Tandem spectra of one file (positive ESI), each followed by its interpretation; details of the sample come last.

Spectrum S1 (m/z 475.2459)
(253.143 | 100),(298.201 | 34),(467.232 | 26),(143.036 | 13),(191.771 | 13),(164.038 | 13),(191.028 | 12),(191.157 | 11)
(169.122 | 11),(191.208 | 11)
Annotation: No confident match or formula. Retention 422 s.

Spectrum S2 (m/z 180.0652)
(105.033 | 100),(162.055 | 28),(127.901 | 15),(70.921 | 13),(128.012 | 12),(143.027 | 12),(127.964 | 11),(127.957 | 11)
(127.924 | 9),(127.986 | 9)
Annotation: Likely formula C9H9NO3 ([M+H]+, ion C9H10NO3+). Retention 504 s.
Chance of each structure for C9H9NO3 [M+H]+: Hippuric acid, O=C(O)CNC(=O)c1ccccc1: 43%; other: 57%
Annotated peaks: 162.055 C9H8NO2+; 105.033 C7H5O+

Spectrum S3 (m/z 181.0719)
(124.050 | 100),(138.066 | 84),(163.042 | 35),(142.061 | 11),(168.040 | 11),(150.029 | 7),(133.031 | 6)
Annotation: Likely formula C7H8N4O2 ([M+H]+, ion C7H9N4O2+). Retention 63 s.
Chance of each structure for C7H8N4O2 [M+H]+: 1-methyl-8-methylidene-7,9-dihydro-3H-purine-2,6-dione, C=C1Nc2[nH]c(=O)n(C)c(=O)c2N1: 8%; Paraxanthine, Cn1c(O)nc2ncn(C)c2c1=O: 7%; 1,9-dimethyl-3H-purine-2,6-dione, Cn1c(=O)[nH]c2c(ncn2C)c1=O: 5%; 1-methyl-4a,8a-dihydropteridine-2,4-dione, CN1C(=O)NC(=O)C2N=CC=NC21: 5%; other: 75%
Annotated peaks: 150.029 C6H4N3O2+; 142.061 C5H8N3O2+; 138.066 C6H8N3O+; 124.050 C5H6N3O+

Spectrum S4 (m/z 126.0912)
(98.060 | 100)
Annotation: Composition C7H12NO+; not identified further. Retention 200 s.
Annotated peaks: 98.060 C5H8NO+

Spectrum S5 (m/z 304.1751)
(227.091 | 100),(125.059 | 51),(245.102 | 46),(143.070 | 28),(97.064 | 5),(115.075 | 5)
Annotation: Composition C14H26NO6+; not identified further. Retention 229 s.
Annotated peaks: 245.102 C11H17O6+; 227.091 C11H15O5+; 143.070 C7H11O3+; 125.059 C7H9O2+; 115.075 C6H11O2+; 97.064 C6H9O+

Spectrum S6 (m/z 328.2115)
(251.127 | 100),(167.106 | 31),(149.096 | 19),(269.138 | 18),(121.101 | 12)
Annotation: Composition C17H30NO5+; not identified further. Retention 279 s.
Annotated peaks: 269.138 C14H21O5+; 251.127 C14H19O4+; 167.106 C10H15O2+; 149.096 C10H13O+; 121.101 C9H13+

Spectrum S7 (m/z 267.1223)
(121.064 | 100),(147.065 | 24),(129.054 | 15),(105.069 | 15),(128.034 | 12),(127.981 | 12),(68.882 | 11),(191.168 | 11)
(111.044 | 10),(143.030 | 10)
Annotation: Composition C14H19O5+; not identified further. Retention 572 s.
Annotated peaks: 147.065 C6H11O4+; 129.054 C6H9O3+; 121.064 C8H9O+; 111.044 C6H7O2+; 105.069 C8H9+

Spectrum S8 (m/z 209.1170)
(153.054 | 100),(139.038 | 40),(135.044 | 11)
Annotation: Composition C12H17O3+; not identified further. Retention 517 s.
Annotated peaks: 153.054 C8H9O3+; 139.038 C7H7O3+; 135.044 C8H7O2+

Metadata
Organism or sample type: Homo sapiens
Acquired on: LTQ Orbitrap
Sample: method: positive ionization, DDA, LTQ Orbitrap; material: urine; treatment: blueberry (Vaccinium corymbosum) supplement; time: 60 min
Dataset: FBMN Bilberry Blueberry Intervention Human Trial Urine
